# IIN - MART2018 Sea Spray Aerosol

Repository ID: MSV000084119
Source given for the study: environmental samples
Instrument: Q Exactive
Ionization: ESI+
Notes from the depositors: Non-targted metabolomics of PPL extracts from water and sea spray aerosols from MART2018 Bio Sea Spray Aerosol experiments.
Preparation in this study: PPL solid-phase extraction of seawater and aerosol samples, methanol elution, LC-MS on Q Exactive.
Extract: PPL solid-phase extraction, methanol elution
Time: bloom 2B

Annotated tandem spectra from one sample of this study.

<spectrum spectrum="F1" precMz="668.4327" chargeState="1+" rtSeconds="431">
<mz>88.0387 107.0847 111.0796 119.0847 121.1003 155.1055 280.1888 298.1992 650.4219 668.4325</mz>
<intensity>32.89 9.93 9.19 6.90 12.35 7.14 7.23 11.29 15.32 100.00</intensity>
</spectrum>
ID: Ion formula C36H62NO10+; adduct and structure open. Estimated probability 0.99.
Peak assignments: 668.4325: precursor; 650.4219: C36H60NO9+ loss of H2O; 298.1992: C16H28NO4+; 280.1888: C16H26NO3+; 155.1055: C9H15O2+; 121.1003: C9H13+; 119.0847: C9H11+; 111.0796: C7H11O+; 107.0847: C8H11+; 88.0387: C3H6NO2+

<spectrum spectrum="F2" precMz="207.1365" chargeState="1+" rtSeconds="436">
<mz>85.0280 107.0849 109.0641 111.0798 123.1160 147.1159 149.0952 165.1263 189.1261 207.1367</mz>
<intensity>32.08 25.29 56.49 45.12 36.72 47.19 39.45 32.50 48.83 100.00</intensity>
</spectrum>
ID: Ion formula C13H19O2+; adduct and structure open. Estimated probability 1.00.
Peak assignments: 207.1367: precursor; 189.1261: C13H17O+ loss of H2O; 165.1263: C11H17O+ loss of C2H2O; 149.0952: C10H13O+ loss of C3H6O; 147.1159: C11H15+ loss of C2H4O2; 123.1160: C9H15+ loss of C4H4O2; 111.0798: C7H11O+ loss of C6H8O; 109.0641: C7H9O+ loss of C6H10O; 107.0849: C8H11+ loss of C5H8O2; 85.0280: C4H5O2+ loss of C9H14

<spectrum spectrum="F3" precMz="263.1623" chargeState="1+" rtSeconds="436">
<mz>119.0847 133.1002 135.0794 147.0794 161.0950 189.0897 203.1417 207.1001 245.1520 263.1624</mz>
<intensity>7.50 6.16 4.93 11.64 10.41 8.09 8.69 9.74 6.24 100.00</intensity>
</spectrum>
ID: Ion formula C16H23O3+; adduct and structure open. Estimated probability 1.00.
Peak assignments: 263.1624: precursor; 245.1520: C16H21O2+ loss of H2O; 207.1001: C12H15O3+ loss of C4H8; 203.1417: C14H19O+ loss of C2H4O2; 189.0897: C12H13O2+ loss of C4H10O; 161.0950: C11H13O+ loss of C5H10O2; 147.0794: C10H11O+ loss of C6H12O2; 135.0794: C9H11O+ loss of C7H12O2; 133.1002: C10H13+ loss of C6H10O3; 119.0847: C9H11+ loss of C7H12O3

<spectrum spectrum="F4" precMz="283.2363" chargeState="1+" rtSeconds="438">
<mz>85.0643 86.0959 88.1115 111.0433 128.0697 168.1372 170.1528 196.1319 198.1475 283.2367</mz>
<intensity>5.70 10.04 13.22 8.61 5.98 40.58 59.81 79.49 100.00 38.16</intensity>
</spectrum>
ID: Ion formula C16H31N2O2+; adduct and structure open. Estimated probability 0.99.
Peak assignments: 283.2367: precursor; 198.1475: C11H20NO2+ loss of C5H11N; 196.1319: C11H18NO2+ loss of C5H13N; 170.1528: C10H20NO+ loss of C6H11NO; 168.1372: C10H18NO+ loss of C6H13NO; 128.0697: C6H10NO2+ loss of C10H21N; 111.0433: C6H7O2+ loss of C10H24N2; 88.1115: C5H14N+ loss of C11H17NO2; 86.0959: C5H12N+ loss of C11H19NO2; 85.0643: C5H9O+ loss of C11H22N2O

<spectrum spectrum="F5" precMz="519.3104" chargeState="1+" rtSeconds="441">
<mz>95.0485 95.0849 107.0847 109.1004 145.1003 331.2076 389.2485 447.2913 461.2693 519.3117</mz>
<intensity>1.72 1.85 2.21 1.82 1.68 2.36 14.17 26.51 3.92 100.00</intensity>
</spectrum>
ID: C24H48NaO10+; most likely C24H48O10 as [M+Na]+. No structure assigned. Another ion of the same compound would help confirm this. Estimated probability 0.91.
Peak assignments: 519.3117: precursor; 461.2693: C21H42NaO9+ loss of C3H6O; 447.2913: C23H43O8+ loss of CH5NaO2; 389.2485: C18H38NaO7+ loss of C6H10O3; 331.2076: C15H32NaO6+ loss of C9H16O4; 145.1003: C11H13+; 109.1004: C8H13+; 107.0847: C8H11+; 95.0849: C7H11+; 95.0485: C6H7O+

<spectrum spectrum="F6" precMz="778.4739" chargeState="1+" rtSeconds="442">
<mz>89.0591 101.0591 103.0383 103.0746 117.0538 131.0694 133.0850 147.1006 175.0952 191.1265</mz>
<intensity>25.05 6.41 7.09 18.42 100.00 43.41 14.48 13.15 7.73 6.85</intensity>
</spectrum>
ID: C35H72NO17+; most likely C35H68O17 as [M+NH4]+. No structure assigned. Class: Carboxylic acids and derivatives. Estimated probability 0.98.
Possible structures for C35H68O17 [M+NH4]+ (probability): COC(=O)CCOCCOCCOCCOCCOCCOCCOCCOCCOCCOCCOCCOCCOCCC(=O)OC(C)(C)C 29%; CCOC(=O)CCOCCOCCOCCOCCOCCOCCOCCOCCOCCOCCOCCOCCOCC(=O)OC(C)(C)C 15%; CCOC(=O)COCCOCCOCCOCCOCCOCCOCCOCCOCCOCCOCCOCCOCCC(=O)OC(C)(C)C (in silico) 4%; something else 52%
Peak assignments: 191.1265: C9H19O4+; 175.0952: C8H15O4+; 147.1006: C7H15O3+; 133.0850: C6H13O3+; 131.0694: C6H11O3+; 117.0538: C5H9O3+; 103.0746: C5H11O2+; 103.0383: C4H7O3+; 101.0591: C5H9O2+; 89.0591: C4H9O2+

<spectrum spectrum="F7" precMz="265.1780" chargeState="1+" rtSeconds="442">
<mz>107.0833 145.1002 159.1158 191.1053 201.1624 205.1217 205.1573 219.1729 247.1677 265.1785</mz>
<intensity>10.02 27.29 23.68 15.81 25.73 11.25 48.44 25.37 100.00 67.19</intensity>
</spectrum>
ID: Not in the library, but it fragments like parthenolide (C=C1C(=O)OC2C1CCC(C)=CCCC1(C)OC21) offset by +16.0313 = +CH4. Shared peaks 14, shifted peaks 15. Likely C16H24O3, observed as [M+H]+. The scaffold is a hypothesis.
Peak assignments: 265.1785: precursor; 247.1677: C16H23O2+ loss of H2O; 219.1729: C15H23O+ loss of CH2O2; 205.1573: C14H21O+ loss of C2H4O2; 205.1217: C13H17O2+ loss of C3H8O; 201.1624: C15H21+ loss of CH2O2 + H2O; 191.1053: C12H15O2+ loss of C4H10O; 159.1158: C12H15+ loss of C4H10O3; 145.1002: C11H13+ loss of C5H12O3

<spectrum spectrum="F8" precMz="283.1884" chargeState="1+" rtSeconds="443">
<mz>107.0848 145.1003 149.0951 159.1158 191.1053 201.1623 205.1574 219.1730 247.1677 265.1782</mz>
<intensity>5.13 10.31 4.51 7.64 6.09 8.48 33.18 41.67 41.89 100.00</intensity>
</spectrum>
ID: C16H27O4+; most likely C16H26O4 as [M+H]+. No structure assigned. Estimated probability 0.98.
Peak assignments: 265.1782: C16H25O3+ loss of H2O; 247.1677: C16H23O2+ loss of 2 H2O; 219.1730: C15H23O+ loss of CH2O2 + H2O; 205.1574: C14H21O+ loss of C2H6O3; 201.1623: C15H21+ loss of CH6O4; 149.0951: C10H13O+ loss of C6H14O3; 145.1003: C11H13+ loss of C5H14O4; 107.0848: C8H11+ loss of C8H16O4

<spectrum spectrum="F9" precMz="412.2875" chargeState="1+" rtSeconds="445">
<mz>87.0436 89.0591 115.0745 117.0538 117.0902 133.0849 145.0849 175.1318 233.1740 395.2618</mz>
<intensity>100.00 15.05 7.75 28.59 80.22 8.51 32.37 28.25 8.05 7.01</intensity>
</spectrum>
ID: C19H42NO8+; most likely C19H38O8 as [M+NH4]+. No structure assigned. Estimated probability 0.92.
Possible structures for C19H38O8 [M+NH4]+ (probability): CC(O)COC(C)COC(C)COC(C)COC(C)COC(C)COC=O (in silico) 14%; CC(COC(C)COC(C)COC(C)COC(C)COC(C)CO)OC=O (in silico) 6%; something else 80%
Peak assignments: 395.2618: C19H39O8+ loss of NH3; 233.1740: C12H25O4+ loss of C7H17NO4; 175.1318: C9H19O3+; 145.0849: C7H13O3+; 133.0849: C6H13O3+; 117.0902: C6H13O2+; 117.0538: C5H9O3+; 115.0745: C6H11O2+; 89.0591: C4H9O2+; 87.0436: C4H7O2+

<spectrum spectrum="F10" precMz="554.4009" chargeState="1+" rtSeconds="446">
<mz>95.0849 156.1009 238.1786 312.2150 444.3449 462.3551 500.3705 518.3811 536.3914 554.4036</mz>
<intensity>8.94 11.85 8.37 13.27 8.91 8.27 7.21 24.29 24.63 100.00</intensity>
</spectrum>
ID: C31H56NO7+; most likely C31H55NO7 as [M+H]+. No structure assigned. Estimated probability 0.87.
Peak assignments: 554.4036: precursor; 536.3914: C31H54NO6+ loss of H2O; 518.3811: C31H52NO5+ loss of 2 H2O; 500.3705: C31H50NO4+ loss of 3 H2O; 462.3551: C28H48NO4+ loss of C3H8O3; 444.3449: C28H46NO3+ loss of C3H10O4; 312.2150: C17H30NO4+; 238.1786: C14H24NO2+; 156.1009: C8H14NO2+; 95.0849: C7H11+

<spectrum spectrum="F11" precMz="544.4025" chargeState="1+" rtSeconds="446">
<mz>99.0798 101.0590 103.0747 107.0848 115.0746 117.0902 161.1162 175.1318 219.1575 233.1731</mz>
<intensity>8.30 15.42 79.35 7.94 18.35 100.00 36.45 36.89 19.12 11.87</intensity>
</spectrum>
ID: C26H58NO10+; most likely C26H54O10 as [M+NH4]+. No structure assigned. Estimated probability 0.96.
Possible structures for C26H54O10 [M+NH4]+ (probability): CC(O)COC(C)COC(C)COC(C)COC(C)COC(C)COC(C)COC(C)COCCO (in silico) 15%; CCOCC(O)COC(C)COC(C)COC(C)COC(C)COC(C)COC(C)COC(C)CO 5%; CC(CO)OCC(C)OCC(C)OCC(C)OCC(C)OCC(C)OCC(C)OCC(C)OCCO (in silico) 5%; something else 75%
Peak assignments: 233.1731: C12H25O4+; 219.1575: C11H23O4+; 175.1318: C9H19O3+; 161.1162: C8H17O3+; 117.0902: C6H13O2+; 115.0746: C6H11O2+; 107.0848: C8H11+; 103.0747: C5H11O2+; 101.0590: C5H9O2+; 99.0798: C6H11O+

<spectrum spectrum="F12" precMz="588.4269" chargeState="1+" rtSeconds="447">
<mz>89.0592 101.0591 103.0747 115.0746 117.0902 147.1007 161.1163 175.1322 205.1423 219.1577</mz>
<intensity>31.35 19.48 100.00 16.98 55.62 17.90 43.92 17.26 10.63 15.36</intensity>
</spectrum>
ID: C28H62NO11+; most likely C28H58O11 as [M+NH4]+. No structure assigned. Class: Organooxygen compounds. Estimated probability 0.93.
Peak assignments: 219.1577: C11H23O4+; 205.1423: C10H21O4+; 175.1322: C9H19O3+; 161.1163: C8H17O3+; 147.1007: C7H15O3+; 117.0902: C6H13O2+; 115.0746: C6H11O2+; 103.0747: C5H11O2+; 101.0591: C5H9O2+; 89.0592: C4H9O2+
